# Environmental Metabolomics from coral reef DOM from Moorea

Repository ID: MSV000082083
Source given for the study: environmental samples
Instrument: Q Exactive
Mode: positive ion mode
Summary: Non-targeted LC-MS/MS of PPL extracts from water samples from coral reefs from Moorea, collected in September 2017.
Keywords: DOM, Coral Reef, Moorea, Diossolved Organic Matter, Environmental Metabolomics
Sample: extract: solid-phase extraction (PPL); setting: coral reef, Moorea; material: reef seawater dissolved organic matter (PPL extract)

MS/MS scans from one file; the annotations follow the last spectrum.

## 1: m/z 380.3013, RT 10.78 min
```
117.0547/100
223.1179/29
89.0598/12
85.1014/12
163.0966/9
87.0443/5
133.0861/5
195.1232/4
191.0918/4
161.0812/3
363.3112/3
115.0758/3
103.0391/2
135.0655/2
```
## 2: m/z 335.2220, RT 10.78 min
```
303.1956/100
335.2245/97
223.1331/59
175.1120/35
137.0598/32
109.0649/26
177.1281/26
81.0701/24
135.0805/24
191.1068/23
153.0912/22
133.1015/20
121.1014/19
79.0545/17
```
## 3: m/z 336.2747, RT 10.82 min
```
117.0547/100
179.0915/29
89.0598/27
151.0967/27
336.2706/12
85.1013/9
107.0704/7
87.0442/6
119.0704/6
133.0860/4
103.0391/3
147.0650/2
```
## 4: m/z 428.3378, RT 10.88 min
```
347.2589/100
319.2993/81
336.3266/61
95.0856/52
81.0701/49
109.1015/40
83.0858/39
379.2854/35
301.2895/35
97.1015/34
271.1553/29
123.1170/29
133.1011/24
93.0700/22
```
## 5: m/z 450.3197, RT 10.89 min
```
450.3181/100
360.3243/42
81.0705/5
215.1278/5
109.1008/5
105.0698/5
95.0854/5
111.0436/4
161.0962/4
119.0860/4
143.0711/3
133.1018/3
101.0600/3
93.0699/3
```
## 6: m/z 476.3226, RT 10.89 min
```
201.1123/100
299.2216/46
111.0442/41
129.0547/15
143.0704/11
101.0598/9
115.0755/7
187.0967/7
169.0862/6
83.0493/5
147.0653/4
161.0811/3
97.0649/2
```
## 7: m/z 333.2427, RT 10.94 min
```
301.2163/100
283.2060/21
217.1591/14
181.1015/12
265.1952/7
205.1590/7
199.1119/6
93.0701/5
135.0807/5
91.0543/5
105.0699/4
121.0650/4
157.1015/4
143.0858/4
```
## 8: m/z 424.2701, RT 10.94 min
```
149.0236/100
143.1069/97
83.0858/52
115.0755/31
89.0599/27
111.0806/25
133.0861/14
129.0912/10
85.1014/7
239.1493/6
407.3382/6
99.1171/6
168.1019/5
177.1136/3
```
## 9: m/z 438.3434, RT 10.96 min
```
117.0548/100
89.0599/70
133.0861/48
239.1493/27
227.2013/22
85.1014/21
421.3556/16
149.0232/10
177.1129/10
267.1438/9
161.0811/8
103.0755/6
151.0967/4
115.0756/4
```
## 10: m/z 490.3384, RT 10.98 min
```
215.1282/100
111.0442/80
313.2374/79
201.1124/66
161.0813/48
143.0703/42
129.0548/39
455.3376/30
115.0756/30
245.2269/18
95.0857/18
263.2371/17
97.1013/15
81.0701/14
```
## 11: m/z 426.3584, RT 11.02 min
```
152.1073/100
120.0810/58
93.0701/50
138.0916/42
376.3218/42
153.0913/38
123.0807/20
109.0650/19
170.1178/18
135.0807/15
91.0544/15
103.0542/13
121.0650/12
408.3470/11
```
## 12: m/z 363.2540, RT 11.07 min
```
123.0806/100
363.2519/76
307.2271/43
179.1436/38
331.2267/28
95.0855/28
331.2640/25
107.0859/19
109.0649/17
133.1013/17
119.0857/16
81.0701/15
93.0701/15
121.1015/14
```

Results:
1 (380.3013): Likely formula C19H38O6 ([M+NH4]+, ion C19H42NO6+). Confidence 0.99.
Chance of each structure for C19H38O6 [M+NH4]+: methyl 2-[2-[2-(2-decoxyethoxy)ethoxy]ethoxy]acetate, CCCCCCCCCCOCCOCCOCCOCC(=O)OC 0.46; not listed 0.54
2 (335.2220): Unassigned.
3 (336.2747): Likely formula C17H34O5 ([M+NH4]+, ion C17H38NO5+).
Chance of each structure for C17H34O5 [M+NH4]+: methyl 2-[2-(2-decoxyethoxy)ethoxy]acetate, CCCCCCCCCCOCCOCCOCC(=O)OC 0.22; not listed 0.78
4 (428.3378): Ion formula C24H46NO5+; adduct and structure open. Confidence 1.00.
5 (450.3197): Ion formula C24H45NNaO5+; adduct and structure open. This ion alone may not settle the call.
6 (476.3226): Likely formula C24H42O8 ([M+NH4]+, ion C24H46NO8+).
7 (333.2427): Level 3: related to the [M+H-H2O]+ ion of Prostaglandin A1, CCCCCC(O)C=CC1C=CC(=O)C1CCCCCCC(=O)O, with +CH2 (+14.0157 Da). Ion formula C21H33O3+. The link is tentative.
8 (424.2701): Ion formula C23H38NO6+; adduct and structure open. Confidence 0.96.
9 (438.3434): Likely formula C22H44O7 ([M+NH4]+, ion C22H48NO7+). Confidence 0.96.
Chance of each structure for C22H44O7 [M+NH4]+: CCCCCCCCCCCOCCOCCOCCOCCOCC(=O)OC (in silico) 0.17; not listed 0.83
10 (490.3384): Likely formula C25H44O8 ([M+NH4]+, ion C25H48NO8+).
11 (426.3584): Ion formula C25H48NO4+; adduct and structure open. Confidence 0.98.
12 (363.2540): Ion formula C22H35O4+; adduct and structure open.
